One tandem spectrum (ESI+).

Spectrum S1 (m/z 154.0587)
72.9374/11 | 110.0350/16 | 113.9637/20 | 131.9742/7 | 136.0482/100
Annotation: C4H9N3NaO2+; most likely C4H9N3O2 as [M+Na]+. No structure assigned. Likely class: Carboxylic acids and derivatives. Confidence 0.93. Retention time: 19 s.
Assigned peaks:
- 136.0482 C4H7N3NaO+ (loss of H2O)
Possible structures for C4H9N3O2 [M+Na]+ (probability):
- 0.23 Creatine, CN(CC(=O)O)C(=N)N
- 0.10 2-carbamimidamidopropanoic acid, CC(NC(=N)N)C(=O)O
- 0.67 something else

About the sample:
Source: Mus musculus
MS platform: Q Exactive
Study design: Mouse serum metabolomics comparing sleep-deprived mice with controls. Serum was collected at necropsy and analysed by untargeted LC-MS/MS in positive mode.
Material: serum
Treatment: control (no sleep deprivation)
Extract: methanol-water (4:1)
Health: healthy
Method: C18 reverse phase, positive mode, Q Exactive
Strain: C57BL/6N
Dataset: ONR Primary - plasma
